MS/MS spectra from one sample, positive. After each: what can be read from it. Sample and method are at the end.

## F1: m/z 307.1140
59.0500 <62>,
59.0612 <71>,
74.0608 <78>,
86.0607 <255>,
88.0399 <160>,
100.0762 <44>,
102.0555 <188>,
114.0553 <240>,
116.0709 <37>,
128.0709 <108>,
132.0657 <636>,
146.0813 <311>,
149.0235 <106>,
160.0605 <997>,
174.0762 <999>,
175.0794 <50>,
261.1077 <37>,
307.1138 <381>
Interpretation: Peaks explained: 174.0762 C7H12NO4+, 160.0605 C6H10NO4+, 146.0813 C6H12NO3+, 132.0657 C5H10NO3+. C11H19N2O8+; most likely C11H18N2O8 as [M+H]+. No structure assigned. Likely class: Carboxylic acids and derivatives. Observed at 0.6 min.
Candidates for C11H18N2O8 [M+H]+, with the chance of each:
- CC(C(=O)O)N(CCN(CC(=O)O)CC(=O)O)CC(=O)O 0.14
- COC(=O)CN(CCN(CC(=O)O)CC(=O)O)CC(=O)O (in silico) 0.04
- CC(CN(CC(=O)O)CC(=O)O)N(CC(=O)O)CC(=O)O 0.03
- other 0.79

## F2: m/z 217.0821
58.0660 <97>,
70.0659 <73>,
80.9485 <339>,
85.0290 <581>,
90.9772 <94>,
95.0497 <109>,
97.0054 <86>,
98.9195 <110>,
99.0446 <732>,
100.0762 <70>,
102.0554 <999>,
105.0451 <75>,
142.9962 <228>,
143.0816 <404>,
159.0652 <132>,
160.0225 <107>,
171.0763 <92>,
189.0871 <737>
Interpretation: Assigned ions: 189.0871 C7H13N2O4+, 159.0652 C7H11O4+, 143.0816 C6H11N2O2+, 102.0554 C4H8NO2+, 99.0446 C5H7O2+, 85.0290 C4H5O2+. The ion is C8H13N2O5+. Likely class: Carboxylic acids and derivatives. Observed at 0.6 min.
Candidates, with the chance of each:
- 2-[4-(carboxymethyl)-3-oxopiperazin-1-yl]acetic acid, O=C(O)CN1CCN(CC(=O)O)C(=O)C1 as [M+H]+ 0.22
- Ethylenediaminetriacetic acid, O=C(O)CNCCN(CC(=O)O)CC(=O)O as [M+H-H2O]+ 0.13
- other 0.65

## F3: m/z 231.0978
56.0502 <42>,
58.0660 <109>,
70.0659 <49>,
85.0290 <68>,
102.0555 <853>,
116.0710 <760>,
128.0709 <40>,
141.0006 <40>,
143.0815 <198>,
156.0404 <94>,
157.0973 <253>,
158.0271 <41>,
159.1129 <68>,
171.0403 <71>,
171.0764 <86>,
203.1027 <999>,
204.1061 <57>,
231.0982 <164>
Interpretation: Fragment formulas: 203.1027 C8H15N2O4+, 116.0710 C5H10NO2+, 102.0555 C4H8NO2+. C9H15N2O5+; most likely C9H14N2O5 as [M+H]+. No structure assigned. Observed at 0.6 min.

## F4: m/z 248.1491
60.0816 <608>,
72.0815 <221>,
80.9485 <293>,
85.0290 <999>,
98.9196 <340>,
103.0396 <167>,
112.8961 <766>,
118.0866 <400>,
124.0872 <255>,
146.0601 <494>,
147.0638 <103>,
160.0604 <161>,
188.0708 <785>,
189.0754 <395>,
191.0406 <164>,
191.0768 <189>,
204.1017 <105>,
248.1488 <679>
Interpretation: CAR 4:0;O, C11H21NO5, [M+H]+; acylcarnitine by its class-specific fragments. Observed at 0.7 min.

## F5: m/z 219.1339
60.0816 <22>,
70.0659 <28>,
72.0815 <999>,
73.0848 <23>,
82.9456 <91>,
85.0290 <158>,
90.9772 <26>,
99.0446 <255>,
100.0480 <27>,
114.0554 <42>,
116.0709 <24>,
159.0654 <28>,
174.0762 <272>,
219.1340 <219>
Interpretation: C9H19N2O4+; most likely C9H18N2O4 as [M+H]+. No structure assigned. Likely class: Carboxylic acids and derivatives. Observed at 0.7 min.

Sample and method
Organism or sample type: Homo sapiens
Study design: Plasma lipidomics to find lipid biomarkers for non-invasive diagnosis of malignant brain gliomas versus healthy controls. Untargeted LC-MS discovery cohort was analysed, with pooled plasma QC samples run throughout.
Extract: chloroform/methanol (2:1)
Material: plasma
Project: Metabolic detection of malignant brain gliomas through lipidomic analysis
